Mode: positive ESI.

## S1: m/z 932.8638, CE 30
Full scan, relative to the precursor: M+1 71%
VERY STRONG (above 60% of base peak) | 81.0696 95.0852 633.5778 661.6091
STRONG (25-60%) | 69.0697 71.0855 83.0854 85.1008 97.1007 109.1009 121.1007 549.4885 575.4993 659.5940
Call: Composition C59H114NO6+; not identified further. Confidence 1.00. RT 27.8 min.

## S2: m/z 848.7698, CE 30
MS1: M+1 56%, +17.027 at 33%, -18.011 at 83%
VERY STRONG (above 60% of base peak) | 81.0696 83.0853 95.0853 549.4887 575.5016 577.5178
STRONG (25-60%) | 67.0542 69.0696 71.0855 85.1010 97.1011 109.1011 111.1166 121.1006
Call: triacylglycerol; TG 50:2; C53H98O6; [M+NH4]+. RT 27.8 min.

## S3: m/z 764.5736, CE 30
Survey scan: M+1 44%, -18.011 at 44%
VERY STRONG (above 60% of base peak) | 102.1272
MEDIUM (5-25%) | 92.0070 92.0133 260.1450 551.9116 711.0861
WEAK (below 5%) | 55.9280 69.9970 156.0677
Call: No annotation. RT 27.9 min.

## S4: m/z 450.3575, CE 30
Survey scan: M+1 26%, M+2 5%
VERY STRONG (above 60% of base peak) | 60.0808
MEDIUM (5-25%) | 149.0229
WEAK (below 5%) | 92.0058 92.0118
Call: Composition C27H48NO4+; not identified further. Confidence 0.97. RT 28.1 min.

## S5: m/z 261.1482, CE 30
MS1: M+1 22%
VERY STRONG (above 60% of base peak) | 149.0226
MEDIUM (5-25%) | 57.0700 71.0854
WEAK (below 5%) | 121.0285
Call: Composition C16H21O3+; not identified further. Class: Benzene and substituted derivatives. Confidence 1.00. RT 27.9 min.

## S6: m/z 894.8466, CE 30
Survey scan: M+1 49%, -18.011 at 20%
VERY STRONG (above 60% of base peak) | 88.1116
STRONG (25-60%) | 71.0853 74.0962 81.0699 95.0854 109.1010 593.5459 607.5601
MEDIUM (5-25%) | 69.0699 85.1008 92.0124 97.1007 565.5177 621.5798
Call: Fragments: 81.0699 C6H9+, 71.0853 C5H11+. Composition C56H112NO6+; not identified further. Confidence 0.99. RT 28.0 min.

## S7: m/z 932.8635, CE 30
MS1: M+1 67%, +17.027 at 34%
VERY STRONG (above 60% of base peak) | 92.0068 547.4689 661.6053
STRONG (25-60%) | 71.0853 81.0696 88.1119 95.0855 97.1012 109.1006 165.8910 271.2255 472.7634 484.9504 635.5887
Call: Composition C59H114NO6+; not identified further. Confidence 1.00. RT 28.0 min.

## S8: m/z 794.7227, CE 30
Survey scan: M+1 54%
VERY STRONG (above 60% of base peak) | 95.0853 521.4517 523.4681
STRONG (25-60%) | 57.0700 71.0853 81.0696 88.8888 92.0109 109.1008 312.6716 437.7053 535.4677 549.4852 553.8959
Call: Fragments: 549.4852 C35H65O4+, 95.0853 C7H11+, 81.0696 C6H9+. Level 3: TG 46:1 | C49H92O6 | [M+NH4]+. RT 28.0 min.

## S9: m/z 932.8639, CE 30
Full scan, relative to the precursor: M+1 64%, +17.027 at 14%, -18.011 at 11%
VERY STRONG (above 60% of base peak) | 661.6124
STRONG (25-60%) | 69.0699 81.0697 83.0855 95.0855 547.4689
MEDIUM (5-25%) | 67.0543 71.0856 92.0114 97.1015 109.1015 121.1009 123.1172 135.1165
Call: Main product ions: 661.6124 C43H81O4+, 547.4689 C35H63O4+, 81.0697 C6H9+. Composition C59H114NO6+; not identified further. Confidence 0.99. RT 27.9 min.

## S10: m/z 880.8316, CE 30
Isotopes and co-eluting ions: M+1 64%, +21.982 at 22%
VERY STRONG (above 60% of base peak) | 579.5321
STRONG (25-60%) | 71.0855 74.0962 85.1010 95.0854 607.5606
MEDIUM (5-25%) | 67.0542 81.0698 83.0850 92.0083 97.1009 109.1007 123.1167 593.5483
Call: Composition C55H110NO6+; not identified further. Confidence 1.00. RT 27.9 min.

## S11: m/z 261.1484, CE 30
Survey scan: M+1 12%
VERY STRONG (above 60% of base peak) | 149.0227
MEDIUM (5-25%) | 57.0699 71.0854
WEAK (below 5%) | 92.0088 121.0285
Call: Composition C16H21O3+; not identified further. Confidence 1.00. RT 28.1 min.

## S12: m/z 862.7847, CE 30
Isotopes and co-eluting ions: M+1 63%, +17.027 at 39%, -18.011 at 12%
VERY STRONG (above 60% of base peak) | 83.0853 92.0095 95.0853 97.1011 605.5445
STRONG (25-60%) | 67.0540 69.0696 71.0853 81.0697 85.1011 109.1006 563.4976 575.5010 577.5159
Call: Peaks explained: 577.5159 C37H69O4+, 97.1011 C7H13+, 95.0853 C7H11+, 83.0853 C6H11+, 81.0697 C6H9+, 67.0540 C5H7+. triacylglycerol; TG 51:2; C54H100O6; [M+NH4]+. RT 28.0 min.

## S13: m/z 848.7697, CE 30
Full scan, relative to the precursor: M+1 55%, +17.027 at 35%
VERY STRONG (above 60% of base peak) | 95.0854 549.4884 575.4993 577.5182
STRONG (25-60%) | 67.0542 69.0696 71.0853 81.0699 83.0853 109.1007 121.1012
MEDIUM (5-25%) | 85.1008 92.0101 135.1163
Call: Main product ions: 577.5182 C37H69O4+, 109.1007 C8H13+, 95.0854 C7H11+, 81.0699 C6H9+. Lipid: TG 50:2 (C53H98O6, [M+NH4]+). RT 28.0 min.

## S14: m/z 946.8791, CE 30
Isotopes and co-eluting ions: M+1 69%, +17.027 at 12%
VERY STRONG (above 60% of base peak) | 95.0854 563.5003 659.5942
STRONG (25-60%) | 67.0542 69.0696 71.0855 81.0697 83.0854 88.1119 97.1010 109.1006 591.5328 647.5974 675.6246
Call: Composition C60H116NO6+; not identified further. Confidence 0.98. RT 27.9 min.

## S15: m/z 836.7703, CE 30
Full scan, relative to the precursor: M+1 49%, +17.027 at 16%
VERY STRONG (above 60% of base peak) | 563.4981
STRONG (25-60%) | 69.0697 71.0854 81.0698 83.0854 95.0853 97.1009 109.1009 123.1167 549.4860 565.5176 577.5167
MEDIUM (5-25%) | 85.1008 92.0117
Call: Lipid: TG 49:1 (C52H98O6, [M+NH4]+). RT 27.8 min.

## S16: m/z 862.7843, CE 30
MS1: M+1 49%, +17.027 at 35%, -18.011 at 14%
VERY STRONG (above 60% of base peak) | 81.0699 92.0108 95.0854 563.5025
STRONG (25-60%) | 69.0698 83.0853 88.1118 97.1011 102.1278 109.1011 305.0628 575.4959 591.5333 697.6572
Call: Composition C54H104NO6+; not identified further. Class: Glycerolipids. Confidence 0.99. RT 27.8 min.

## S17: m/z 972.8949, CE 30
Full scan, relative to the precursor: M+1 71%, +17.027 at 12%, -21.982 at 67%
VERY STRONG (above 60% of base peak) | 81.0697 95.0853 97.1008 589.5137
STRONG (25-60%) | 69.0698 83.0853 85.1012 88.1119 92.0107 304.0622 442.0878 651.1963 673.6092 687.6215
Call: Fragments: 673.6092 C44H81O4+, 97.1008 C7H13+, 95.0853 C7H11+, 83.0853 C6H11+, 81.0697 C6H9+, 69.0698 C5H9+. Composition C62H118NO6+; not identified further. Confidence 0.99. RT 28.0 min.

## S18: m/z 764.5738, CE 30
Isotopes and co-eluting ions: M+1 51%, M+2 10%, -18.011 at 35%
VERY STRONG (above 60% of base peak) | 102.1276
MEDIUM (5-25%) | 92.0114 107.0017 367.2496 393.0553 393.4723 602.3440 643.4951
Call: No annotation. RT 28.0 min.

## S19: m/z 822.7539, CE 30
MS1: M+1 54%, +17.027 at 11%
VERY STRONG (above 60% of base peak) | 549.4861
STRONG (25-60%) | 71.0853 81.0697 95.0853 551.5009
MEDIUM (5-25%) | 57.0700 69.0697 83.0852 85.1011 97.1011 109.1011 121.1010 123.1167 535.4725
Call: Main product ions: 551.5009 C35H67O4+, 549.4861 C35H65O4+, 71.0853 C5H11+. triacylglycerol; TG 48:1; C51H96O6; [M+NH4]+. RT 28.0 min.

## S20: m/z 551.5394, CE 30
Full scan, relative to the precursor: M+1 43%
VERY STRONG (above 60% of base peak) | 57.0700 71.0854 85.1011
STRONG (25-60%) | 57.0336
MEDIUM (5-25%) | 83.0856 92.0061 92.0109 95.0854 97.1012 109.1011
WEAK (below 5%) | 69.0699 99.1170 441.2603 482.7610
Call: The ion is best explained as C36H71O3+. RT 28.0 min.

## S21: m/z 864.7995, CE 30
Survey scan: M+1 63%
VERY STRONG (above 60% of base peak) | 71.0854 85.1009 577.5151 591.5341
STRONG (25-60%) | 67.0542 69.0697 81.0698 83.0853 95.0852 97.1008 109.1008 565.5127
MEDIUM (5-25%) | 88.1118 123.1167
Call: Assigned ions: 591.5341 C38H71O4+, 95.0852 C7H11+, 85.1009 C6H13+, 71.0854 C5H11+. Composition C54H106NO6+; not identified further. Confidence 1.00. RT 28.0 min.

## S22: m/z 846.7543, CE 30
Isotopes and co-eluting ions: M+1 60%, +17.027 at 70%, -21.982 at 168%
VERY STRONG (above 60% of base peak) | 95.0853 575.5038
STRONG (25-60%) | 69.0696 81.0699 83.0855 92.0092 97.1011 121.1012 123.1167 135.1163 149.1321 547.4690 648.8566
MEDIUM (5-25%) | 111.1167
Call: C53H100NO6+; most likely C53H96O6 as [M+NH4]+. No structure assigned. Confidence 0.97. RT 28.0 min.

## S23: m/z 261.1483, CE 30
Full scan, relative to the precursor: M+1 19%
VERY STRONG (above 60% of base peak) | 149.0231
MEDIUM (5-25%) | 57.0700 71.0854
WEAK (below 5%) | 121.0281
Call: Composition C16H21O3+; not identified further. Class: Benzene and substituted derivatives. Confidence 1.00. RT 28.0 min.

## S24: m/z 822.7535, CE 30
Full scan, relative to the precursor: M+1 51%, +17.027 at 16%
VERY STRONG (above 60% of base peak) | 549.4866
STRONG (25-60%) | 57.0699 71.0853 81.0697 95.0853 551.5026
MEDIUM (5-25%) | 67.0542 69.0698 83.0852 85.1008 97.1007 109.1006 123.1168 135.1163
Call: triacylglycerol; TG 48:1; C51H96O6; [M+NH4]+. RT 27.9 min.

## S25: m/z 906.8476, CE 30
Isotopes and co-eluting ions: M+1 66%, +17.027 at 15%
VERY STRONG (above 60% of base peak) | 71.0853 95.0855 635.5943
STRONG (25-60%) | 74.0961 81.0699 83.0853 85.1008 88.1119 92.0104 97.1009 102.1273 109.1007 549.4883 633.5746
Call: Fragment formulas: 635.5943 C41H79O4+, 95.0855 C7H11+, 71.0853 C5H11+. Composition C57H112NO6+; not identified further. Confidence 0.99. RT 28.0 min.

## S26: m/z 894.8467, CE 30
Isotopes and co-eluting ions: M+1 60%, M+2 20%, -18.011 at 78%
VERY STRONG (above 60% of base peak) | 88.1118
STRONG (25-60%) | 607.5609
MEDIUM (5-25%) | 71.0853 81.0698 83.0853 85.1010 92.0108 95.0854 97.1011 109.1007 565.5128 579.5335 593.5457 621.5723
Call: Composition C56H112NO6+; not identified further. Class: Glycerolipids. Confidence 0.99. RT 27.9 min.

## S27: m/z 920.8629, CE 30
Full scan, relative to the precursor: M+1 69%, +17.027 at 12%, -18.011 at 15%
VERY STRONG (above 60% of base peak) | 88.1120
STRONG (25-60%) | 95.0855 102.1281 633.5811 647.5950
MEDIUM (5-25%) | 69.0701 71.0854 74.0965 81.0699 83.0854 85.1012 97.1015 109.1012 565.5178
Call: Composition C58H114NO6+; not identified further. Confidence 0.98. RT 27.9 min.

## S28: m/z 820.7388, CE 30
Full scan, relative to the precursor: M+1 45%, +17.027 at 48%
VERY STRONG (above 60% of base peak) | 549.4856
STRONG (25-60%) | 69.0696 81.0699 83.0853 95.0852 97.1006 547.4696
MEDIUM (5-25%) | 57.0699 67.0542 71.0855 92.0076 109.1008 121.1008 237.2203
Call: [M+NH4]+ of TG 48:2, C51H94O6 (rule-based lipid annotation). Sum composition; the individual chains are not resolved. RT 27.8 min.

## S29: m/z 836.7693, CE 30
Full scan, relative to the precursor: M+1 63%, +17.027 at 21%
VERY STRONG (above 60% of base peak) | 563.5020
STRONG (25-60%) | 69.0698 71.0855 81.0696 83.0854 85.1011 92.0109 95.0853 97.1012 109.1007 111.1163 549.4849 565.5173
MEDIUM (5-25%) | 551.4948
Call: Assigned ions: 563.5020 C36H67O4+, 549.4849 C35H65O4+, 95.0853 C7H11+, 71.0855 C5H11+. Level 3: TG 49:1 | C52H98O6 | [M+NH4]+. RT 28.1 min.

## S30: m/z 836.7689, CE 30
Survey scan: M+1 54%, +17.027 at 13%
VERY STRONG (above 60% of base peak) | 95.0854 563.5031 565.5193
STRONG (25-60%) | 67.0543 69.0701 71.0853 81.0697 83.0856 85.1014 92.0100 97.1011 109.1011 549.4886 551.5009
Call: Fragments: 565.5193 C36H69O4+, 563.5031 C36H67O4+, 95.0854 C7H11+, 81.0697 C6H9+. triacylglycerol; TG 49:1; C52H98O6; [M+NH4]+. RT 27.9 min.

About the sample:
Organism: Mus musculus
Acquired on: Thermo Q Exactive Orbitrap
Preparation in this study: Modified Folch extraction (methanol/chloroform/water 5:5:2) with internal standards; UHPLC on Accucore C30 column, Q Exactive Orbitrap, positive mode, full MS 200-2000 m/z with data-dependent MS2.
Dose: 100 uM
Strain: 3T3-L1
Time: 96 h
Genotype: wild type
Treatment: branched-chain fatty acid mix (iso-FA 16:0, iso-FA 17:0, anteiso-FA 17:0)
Material: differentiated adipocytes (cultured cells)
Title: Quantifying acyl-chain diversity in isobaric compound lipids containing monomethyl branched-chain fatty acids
